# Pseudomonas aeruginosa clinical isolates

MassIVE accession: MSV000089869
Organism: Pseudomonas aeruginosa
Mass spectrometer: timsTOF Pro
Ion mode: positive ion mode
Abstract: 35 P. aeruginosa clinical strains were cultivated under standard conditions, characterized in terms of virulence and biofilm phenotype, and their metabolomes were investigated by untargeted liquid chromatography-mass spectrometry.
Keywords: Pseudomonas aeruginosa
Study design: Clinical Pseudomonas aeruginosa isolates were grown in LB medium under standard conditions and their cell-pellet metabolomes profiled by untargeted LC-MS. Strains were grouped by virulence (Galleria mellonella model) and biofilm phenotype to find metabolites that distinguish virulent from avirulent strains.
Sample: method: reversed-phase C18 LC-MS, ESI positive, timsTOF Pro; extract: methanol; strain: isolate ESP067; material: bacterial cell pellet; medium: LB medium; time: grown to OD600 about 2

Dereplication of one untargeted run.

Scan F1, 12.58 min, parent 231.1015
TOP	185.0963 [C13H13O+ (CH2O2 lost)]
MID	115.0546 [C9H7+], 141.0701 [C11H9+ (C3H6O3 lost)], 152.0617, 153.0693 [C12H9+ (C2H6O3 lost)], 158.0728, 170.0728, 186.0998
LOW	142.0756, 155.0860, 169.0650
Call: C14H15O3+; most likely C14H14O3 as [M+H]+. No structure assigned. Class: Naphthalenes.

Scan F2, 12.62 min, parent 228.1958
TOP	95.0855 [C7H11+]
HIGH	55.0541 [C4H7+], 67.0539 [C5H7+], 69.0690 [C5H9+], 81.0694 [C6H9+], 83.0843, 109.1018 [C8H13+]
MID	69.0321, 70.0722, 85.0645 [C5H9O+], 97.0684, 97.1009 [C7H13+], 101.0952 [C6H13O+], 105.0693 [C8H9+], 111.0804 [C7H11O+], 119.0859 [C9H11+], 123.1188, 133.1010 [C10H13+ (C3H13NO2 lost)]
Call: The ion is C13H26NO2+.

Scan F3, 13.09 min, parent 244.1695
TOP	244.1698 [C16H22NO+ (precursor)]
HIGH	159.0681 [C10H9NO+•]
MID	130.0651 [C9H8N+], 172.0759 [C11H10NO+ (*CCc1cc(=O)c2ccccc2[nH]1)]
LOW	68.0123 [C3H2NO+], 92.0622, 116.0498 [C8H6N+], 120.0445 [C7H6NO+], 131.0700, 144.0443 [C9H6NO+ (*c1cc(=O)c2ccccc2[nH]1)], 144.0809, 145.0522, 158.0605 [C10H8NO+ (*Cc1cc(=O)c2ccccc2[nH]1)], 160.0722, 173.0802
Call: C16H21NO, seen as [M+H]+. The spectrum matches HHQ, CCCCCCCc1cc(=O)c2ccccc2[nH]1 (MSI level 2). A positional isomer or stereoisomer could give the same spectrum. (Quinolines and derivatives)

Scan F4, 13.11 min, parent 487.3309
TOP	244.1696 [C16H22NO+]
HIGH	159.0680 [C10H9NO+•], 172.0761 [C11H10NO+]
MID	245.1729
LOW	160.0707, 173.0829
Call: The ion is C32H43N2O2+. Class: Quinolines and derivatives.

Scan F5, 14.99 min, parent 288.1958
TOP	159.0680 [C10H9NO+•], 288.1964 [C18H26NO2+ (precursor)]
HIGH	130.0654 [C9H8N+], 158.0602 [C10H8NO+], 172.0753 [C11H10NO+], 186.0917 [C12H12NO+]
MID	116.0495 [C8H6N+], 144.0446 [C9H6NO+], 162.0555 [C9H8NO2+]
LOW	120.0438 [C7H6NO+], 143.0746, 145.0519, 158.0957, 160.0721, 173.0816, 184.0742, 187.0941, 270.1885
Call: The ion is C18H26NO2+. Class: Quinolines and derivatives.

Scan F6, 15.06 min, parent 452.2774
TOP	311.2592 [C19H35O3+]
HIGH	55.0541 [C4H7+], 69.0696 [C5H9+], 83.0853 [C6H11+], 312.2610
MID	57.0686, 67.0546 [C5H7+], 81.0693 [C6H9+], 95.0865 [C7H11+], 97.1027, 107.0865 [C8H11+], 111.1173 [C8H15+], 121.1019 [C9H13+], 149.1339, 163.1477 [C12H19+], 219.2126, 237.2238, 313.2660
Call: [M+H]+ of LPE 16:1, C21H42NO7P (rule-based lipid annotation). Double-bond position and branching are not determined.

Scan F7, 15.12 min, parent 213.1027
TOP	213.1036 [C13H13N2O+ (precursor)]
HIGH	169.0771 [C11H9N2+ (C2H4O lost)]
MID	53.0371, 55.0512, 97.1000, 113.0564, 144.0667, 153.0533, 170.0841 [C11H10N2+•], 184.0932, 198.0842
LOW	46.9679, 114.0339, 121.1008, 140.0495 [C10H6N+ (C3H7NO lost)], 141.1456, 144.0817 [C10H10N+ (C3H3NO lost)], 171.0910 [C11H11N2+ (C2H2O lost)]
Call: C13H13N2O+; most likely C13H12N2O as [M+H]+. No structure assigned.
Chance of each structure for C13H12N2O [M+H]+: Harmine, COc1ccc2c(c1)[nH]c1c(C)nccc12, p=43%; 6-Methoxyharman, COc1ccc2[nH]c3c(C)nccc3c2c1, p=13%; none of these, p=44%

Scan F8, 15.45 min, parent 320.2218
TOP	120.0811 [C8H10N+ phenylalanine immonium], 166.0863 [C9H12NO2+ (*NC(Cc1ccccc1)C(=O)O)]
MID	57.0688, 71.0855 [C5H11+ (*CCCCC)], 81.0683, 85.1016 [C6H13+], 95.0860 [C7H11+], 103.0549 [C8H7+], 121.0837, 155.1435 [C10H19O+ (*C(=O)CCCCCCCCC)], 167.0891
LOW	67.0541 [C5H7+], 149.0599 [C9H9O2+ (*C(Cc1ccccc1)C(=O)O)]
Call: Phe-C10:0, C19H29NO3, [M+H]+, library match (level 2). SMILES C(=O)(CCCCCCCCC)NC(Cc1ccccc1)C(=O)O

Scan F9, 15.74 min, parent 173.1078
TOP	173.1077 [C11H13N2+ (precursor)]
HIGH	77.0383 [C6H5+ (C5H8N2 lost)], 131.0599 [C8H7N2+ (C3H6 lost)]
MID	81.0678, 91.0541 [C7H7+ (C4H6N2 lost)], 104.0536, 116.0328, 117.9833, 118.0656 [C8H8N+ (C3H5N lost)], 127.0527, 128.0508, 130.0658 [C9H8N+ (C2H5N lost)], 144.0675 [C9H8N2+•], 144.0814 [C10H10N+ (CH3N lost)], 145.0820, 156.0805 [C11H10N+ (NH3 lost)]
LOW	142.0516
Call: The ion is C11H13N2+.

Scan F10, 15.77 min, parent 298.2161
TOP	172.0762 [C11H10NO+], 298.2166 [C20H28NO+ (precursor)]
HIGH	159.0685 [C10H9NO+•]
MID	55.0538 [C4H7+], 120.0436 [C7H6NO+], 130.0667, 131.0681, 145.0522 [C9H7NO+•], 146.0586, 158.0598 [C10H8NO+], 160.0732, 173.0787, 180.0332, 184.0751 [C12H10NO+], 185.0795, 196.0782, 197.0827, 212.0909
Call: C20H28NO+; most likely C20H27NO as [M+H]+. No structure assigned. Class: Quinolines and derivatives.
Chance of each structure for C20H27NO [M+H]+: 2-[(Z)-undec-4-enyl]-1H-quinolin-4-one, CCCCCCC=CCCCc1cc(=O)c2ccccc2[nH]1, p=22%; none of these, p=78%

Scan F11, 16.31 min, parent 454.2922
TOP	313.2744 [C19H37O3+]
HIGH	314.2785
MID	55.0533 [C4H7+], 57.0333 [C3H5O+], 57.0693 [C4H9+], 71.0844, 85.1014 [C6H13+], 95.0841, 97.1008 [C7H13+], 123.1186, 239.2363 [C16H31O+], 257.2476 [C16H33O2+]
LOW	69.0700, 72.0883, 83.0854, 109.1002, 258.2509, 282.2838
Call: [M+H]+ of LPE 16:0, C21H44NO7P (rule-based lipid annotation).

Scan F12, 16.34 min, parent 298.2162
TOP	159.0676 [C10H9NO+•], 298.2165 [C20H28NO+ (precursor)]
HIGH	172.0749 [C11H10NO+]
MID	55.0536 [C4H7+], 68.0126 [C3H2NO+], 74.0960 [C4H12N+], 120.0441 [C7H6NO+], 130.0662 [C9H8N+], 145.0524, 158.0602 [C10H8NO+], 173.0819, 183.0686, 184.0751 [C12H10NO+], 186.0867, 198.0918 [C13H12NO+]
LOW	168.0789, 180.0828, 199.0969
Call: C20H28NO+; most likely C20H27NO as [M+H]+. No structure assigned. Class: Quinolines and derivatives.
Chance of each structure for C20H27NO [M+H]+: CCCCCCCCC=CCc1cc(=O)c2ccccc2[nH]1, p=30%; 1-ethyl-2-[(E)-non-1-enyl]quinolin-4-one, CCCCCCCC=Cc1cc(=O)c2ccccc2n1CC, p=3%; none of these, p=67%

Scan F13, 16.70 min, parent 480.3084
TOP	339.2899 [C21H39O3+]
HIGH	55.0531, 69.0693 [C5H9+], 340.2926
MID	57.0326 [C3H5O+], 57.0697 [C4H9+], 71.0846 [C5H11+], 72.0914, 81.0698 [C6H9+], 83.0861 [C6H11+], 97.1021 [C7H13+], 107.0862 [C8H11+], 121.1004 [C9H13+], 135.1189, 265.2518 [C18H33O+]
LOW	79.0553, 87.0805, 95.0872
Call: LPE 18:1, C23H46NO7P, [M+H]+; lysophosphatidylethanolamine by its class-specific fragments. Double-bond position and branching are not determined.

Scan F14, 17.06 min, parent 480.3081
TOP	339.2905 [C21H39O3+]
HIGH	55.0538 [C4H7+], 62.0596 [C2H8NO+], 216.0634 [C5H15NO6P+]
MID	57.0328 [C3H5O+], 57.0697 [C4H9+], 69.0690 [C5H9+], 81.0696 [C6H9+], 98.9858, 111.1179, 142.0263 [C2H9NO4P+], 155.0102 [C3H8O5P+], 173.0220 [C3H10O6P+], 198.0516, 265.2531 [C18H33O+], 308.2954 [C20H38NO+], 340.2944, 341.2958
Call: Fragments are those of a lysophosphatidylethanolamine. Mass fits LPE 18:1, C23H46NO7P, as [M+H]+. Double-bond position and branching are not determined.

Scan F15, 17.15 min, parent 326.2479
TOP	172.0761 [C11H10NO+], 326.2492 [C22H32NO+ (precursor)]
HIGH	159.0678 [C10H9NO+•]
MID	145.0523, 173.0816
LOW	98.9852, 130.0659, 144.0451 [C9H6NO+], 184.0751 [C12H10NO+], 186.0922, 198.0912
Call: C22H32NO+; most likely C22H31NO as [M+H]+. No structure assigned. Class: Quinolines and derivatives.
Chance of each structure for C22H31NO [M+H]+: 2-[(E)-tridec-4-enyl]-1H-quinolin-4-one, CCCCCCCCC=CCCCc1cc(=O)c2ccccc2[nH]1, p=30%; none of these, p=70%

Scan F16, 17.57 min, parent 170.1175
TOP	55.0542 [C4H7+], 79.0540 [C6H7+ (C3H9NO2 lost)], 81.0696 [C6H9+ (C3H7NO2 lost)], 93.0696 [C7H9+ (C2H7NO2 lost)], 107.0853 [C8H11+ (CH5NO2 lost)]
HIGH	57.0319, 67.0537 [C5H7+], 77.0389 [C6H5+ (C3H11NO2 lost)], 78.0470 [C6H6+•], 91.0548 [C7H7+ (C2H9NO2 lost)], 105.0443, 109.0639 [C7H9O+ (C2H7NO lost)], 109.0995, 111.0791, 115.0557, 125.0954 [C8H13O+ (CH3NO lost)], 135.0803 [C9H11O+ (H2O + NH3 lost)]
MID	55.0182 [C3H3O+]
Call: The ion is C9H16NO2+.

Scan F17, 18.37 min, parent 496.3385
TOP	184.0731 [C5H15NO4P+]
HIGH	124.9994 [C2H6O4P+]
MID	86.0960 [C5H12N+], 104.1064 [C5H14NO+], 158.9638, 166.0650 [C12H8N+], 224.9441
LOW	70.0635, 89.0603, 98.9849, 126.0039, 185.0668, 185.0801, 215.0872, 215.0976, 226.9505, 332.2272, 496.3349 [C24H51NO7P+ (precursor)]
Call: Lipid: LPC 16:0 (C24H50NO7P, [M+H]+). Branching and the place of the chain on the backbone are not determined.

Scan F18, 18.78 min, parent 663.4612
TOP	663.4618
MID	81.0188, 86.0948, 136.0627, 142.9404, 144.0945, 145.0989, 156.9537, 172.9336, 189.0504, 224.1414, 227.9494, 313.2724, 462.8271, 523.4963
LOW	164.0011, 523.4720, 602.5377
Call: Unassigned.

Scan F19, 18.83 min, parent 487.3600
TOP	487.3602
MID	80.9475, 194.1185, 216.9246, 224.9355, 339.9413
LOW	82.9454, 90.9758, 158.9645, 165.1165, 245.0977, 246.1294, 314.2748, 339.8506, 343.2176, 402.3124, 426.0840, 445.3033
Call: Unassigned.

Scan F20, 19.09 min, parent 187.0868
TOP	187.0875 [C11H11N2O+ (precursor)]
MID	55.0535 [C4H7+], 61.0124, 65.0406, 86.0937, 89.0378 [C7H5+ (C4H6N2O lost)], 92.0494 [C6H6N+ (C5H5NO lost)], 107.0858, 129.0444 [C8H5N2+ (C3H6O lost)], 130.0644 [C9H8N+ (C2H3NO lost)], 145.0425
LOW	116.0484, 144.0441 [C9H6NO+ (C2H5N lost)]
Call: C11H11N2O+; most likely C11H10N2O as [M+H]+. No structure assigned.
Chance of each structure for C11H10N2O [M+H]+: 2-(2-benzofuranyl)-4,5-dihydro-1H-imidazole, c1ccc2oc(C3=NCCN3)cc2c1, p=38%; 4-indazol-1-ylbut-3-en-2-one, CC(=O)C=Cn1ncc2ccccc21, p=6%; 2-(pyrrol-1-ylamino)cyclohepta-2,4,6-trien-1-one, O=c1cccccc1Nn1cccc1, p=6%; none of these, p=50%

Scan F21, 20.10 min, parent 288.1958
TOP	288.1956 [C18H26NO2+ (precursor)]
HIGH	147.0688 [C9H9NO+•], 175.0630 [C10H9NO2+•], 188.0714 [C11H10NO2+]
MID	56.0483, 57.0680, 59.0589, 82.9427, 104.0492 [C7H6N+], 120.0750, 128.0495 [C9H6N+], 129.0570 [C9H7N+•], 130.0707, 146.0610 [C9H8NO+], 175.0837, 176.0695, 187.0561
LOW	119.0718
Call: The ion is C18H26NO2+. Class: Quinolines and derivatives.

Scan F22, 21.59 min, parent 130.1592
TOP	88.1120 [C5H14N+ (C3H6 lost)], 130.1600 [C8H20N+ (precursor)]
MID	56.0476, 57.0700 [C4H9+ (C4H11N lost)], 59.0670, 84.0809, 86.0978, 89.1146, 90.0126, 112.1021
Call: The ion is C8H20N+. Class: Organonitrogen compounds.

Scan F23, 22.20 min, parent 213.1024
TOP	213.1021 [C13H13N2O+ (precursor)]
HIGH	169.0759 [C11H9N2+ (C2H4O lost)], 170.0838 [C11H10N2+•], 198.0790 [C12H10N2O+•]
LOW	80.9468, 93.0571, 102.0475, 103.0584, 108.0787, 117.0610, 118.0646 [C8H8N+ (C5H5NO lost)], 127.1106, 138.1159, 143.0724 [C10H9N+•], 144.0798, 155.0619, 168.0681, 171.0893
Call: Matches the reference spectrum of Harmine. Formula C13H12N2O, ion [M+H]+, structure COc1ccc2c(c1)[nH]c1c(C)nccc12. No standard was run, so an isomer is possible. Compound class: Alkaloids and derivatives > Harmala alkaloids.

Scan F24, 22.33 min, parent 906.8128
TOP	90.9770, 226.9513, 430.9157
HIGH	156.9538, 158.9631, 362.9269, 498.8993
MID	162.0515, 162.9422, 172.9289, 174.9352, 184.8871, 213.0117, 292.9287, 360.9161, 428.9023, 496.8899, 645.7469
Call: No confident match or formula.

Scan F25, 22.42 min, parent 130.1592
TOP	88.1122 [C5H14N+ (C3H6 lost)], 130.1590 [C8H20N+ (precursor)]
MID	46.0655 [C2H8N+ (C6H12 lost)], 59.0604, 62.9291, 69.0685, 74.0954, 84.0807, 87.0530, 89.1150, 90.0160, 111.0926
LOW	89.0401
Call: The ion is C8H20N+. Class: Organonitrogen compounds.

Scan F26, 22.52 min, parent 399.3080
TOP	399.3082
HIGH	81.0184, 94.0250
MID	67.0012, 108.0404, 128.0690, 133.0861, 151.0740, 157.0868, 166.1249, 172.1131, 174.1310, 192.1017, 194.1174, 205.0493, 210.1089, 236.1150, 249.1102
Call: No confident match or formula.

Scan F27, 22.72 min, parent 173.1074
TOP	173.1075 [C11H13N2+ (precursor)]
MID	77.0393 [C6H5+ (C5H8N2 lost)], 91.0540 [C7H7+ (C4H6N2 lost)], 117.0585, 118.0636, 131.0584, 132.0804 [C9H10N+ (C2H3N lost)], 144.0683 [C9H8N2+•], 171.0916
LOW	55.0543 [C4H7+], 66.0339 [C4H4N+], 78.0455 [C6H6+•], 105.0488, 116.0499 [C8H6N+ (C3H7N lost)], 128.0511, 130.0629, 145.0751 [C9H9N2+ (C2H4 lost)], 156.1240
Call: The ion is C11H13N2+.

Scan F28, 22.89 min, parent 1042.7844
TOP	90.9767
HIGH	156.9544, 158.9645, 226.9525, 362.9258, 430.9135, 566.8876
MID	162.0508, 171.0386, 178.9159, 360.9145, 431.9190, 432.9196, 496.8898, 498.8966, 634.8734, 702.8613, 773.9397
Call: Not annotated.

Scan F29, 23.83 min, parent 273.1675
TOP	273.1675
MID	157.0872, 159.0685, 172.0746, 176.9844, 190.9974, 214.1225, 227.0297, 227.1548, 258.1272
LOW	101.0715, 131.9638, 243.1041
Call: Not annotated.
